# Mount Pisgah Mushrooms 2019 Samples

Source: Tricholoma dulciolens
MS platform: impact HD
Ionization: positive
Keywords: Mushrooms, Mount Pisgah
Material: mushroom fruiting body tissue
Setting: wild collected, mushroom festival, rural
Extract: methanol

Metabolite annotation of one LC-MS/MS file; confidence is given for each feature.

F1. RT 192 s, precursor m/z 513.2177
144.0575: 9
145.0606: 2
146.0726: 3 C5H9FN3O+
174.0695: 8
177.0700: 3
179.0578: 2 C4H8FN4O3+
194.1001: 2
197.1446: 3 C11H18FN2+
225.1441: 12 C14H19F2+
226.1281: 3
227.1127: 2
230.0972: 3
242.0651: 3
242.1712: 21
243.1743: 5
248.1109: 33 C14H14F2N2+•
249.1097: 3
266.1214: 15 C12H14F2N5+
267.1401: 2
270.0595: 11 C13H6F2N5+
271.0657: 2
272.0799: 7 C15H8N6+•
331.1613: 3
349.1647: 42
350.1655: 9
395.1735: 3
467.2115: 2 C23H25F2N8O+ (CH2O2 lost)
513.2178: 100 precursor
-> Formula only (level 4): C24H26F2N8O3, [M+H]+.

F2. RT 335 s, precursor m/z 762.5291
83.0547: 5
86.0661: 5
97.0720: 3
109.0740: 4
135.0910: 3
137.1037: 5
163.1275: 4
163.9861: 6
167.0480: 5
184.0531: 100
185.0559: 13
207.0847: 3
239.2215: 9
265.2425: 6
313.2641: 6
314.2594: 4
350.2586: 4
352.2724: 11
437.1843: 3
575.5036: 36 C37H67O4+
576.5036: 15
577.5175: 90 C37H69O4+
578.5229: 36
579.5414: 4
603.5357: 3
759.4361: 4
759.5739: 4
760.5802: 6
-> Lipid: PS 34:1 (C40H76NO10P, [M+H]+).

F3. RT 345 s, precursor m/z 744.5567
81.0379: 2
95.0557: 2
107.0571: 2
109.0727: 2
121.0708: 2
135.0928: 2
184.0529: 100
185.0574: 6
277.2095: 2
306.2668: 2
461.2024: 2
491.3659: 3
492.3776: 2
531.4056: 3
563.5039: 2
599.5018: 3
600.5074: 12
601.5255: 8
602.5171: 4 C38H68NO4+
603.5340: 41 C39H71O4+
604.5369: 18
605.5365: 4
613.4821: 4
741.4539: 5
742.4453: 4
744.5563: 4 precursor
-> Fragments are those of a phosphatidylethanolamine. Mass fits PE 36:2, C41H78NO8P, as [M+H]+.

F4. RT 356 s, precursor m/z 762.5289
95.0557: 3
109.0730: 2
121.0765: 3
123.0905: 3
124.9731: 3
135.0935: 2
163.9845: 5
167.0522: 3
184.0526: 100
185.0552: 7
239.2234: 4
263.2194: 2
265.2394: 7
313.2637: 5
339.2805: 4
352.2764: 4
481.2871: 7
482.2884: 2
575.5024: 25 C37H67O4+
576.5053: 8
577.5176: 69 C37H69O4+
578.5219: 23
579.5247: 4
759.4664: 2
759.5717: 2
760.5977: 3
-> Fragments are those of a phosphatidylserine. Mass fits PS 34:1, C40H76NO10P, as [M+H]+. Only the total of carbons and double bonds is known.

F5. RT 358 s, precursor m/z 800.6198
95.0563: 4
146.9566: 4
149.1082: 3
184.0522: 22
185.0671: 2
263.2196: 4
306.2671: 6
333.2268: 3
337.2590: 5
349.2234: 5
397.3669: 3
481.2873: 2
497.2845: 2
511.2628: 6
513.2842: 6
514.2804: 3
599.5079: 3
621.4861: 6 C34H70O7P+
622.4902: 3
623.5055: 3
659.5993: 100 C43H79O4+
660.6031: 50
661.6064: 14
745.4711: 3
747.4883: 2
763.4259: 2
797.5061: 4
798.5035: 3
-> phosphatidylethanolamine; PE 40:2; C45H86NO8P; [M+H]+.

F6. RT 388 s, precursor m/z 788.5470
184.0529: 100
185.0558: 9
207.9798: 3
263.2238: 3
265.2382: 2
267.2551: 3
337.2626: 3
341.2952: 3
350.2608: 3
600.5045: 2
601.5178: 3
603.5338: 74 C39H71O4+
604.5375: 36
605.5415: 6
785.5919: 4
786.5986: 4
-> Lipid: PS 36:2 (C42H78NO10P, [M+H]+). Sum composition; the individual chains are not resolved.

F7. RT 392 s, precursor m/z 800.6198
81.0381: 2
95.0551: 3
123.0901: 3
146.9562: 3
184.0526: 68
185.0553: 4
263.2223: 6 C14H31O4+
306.2657: 5
323.3205: 3
337.2633: 4
659.5987: 100 C43H79O4+
660.6012: 49
661.6015: 10
763.4370: 2
780.5549: 3
781.5587: 2
798.6085: 3
-> Level 3: PE 40:2 | C45H86NO8P | [M+H]+.
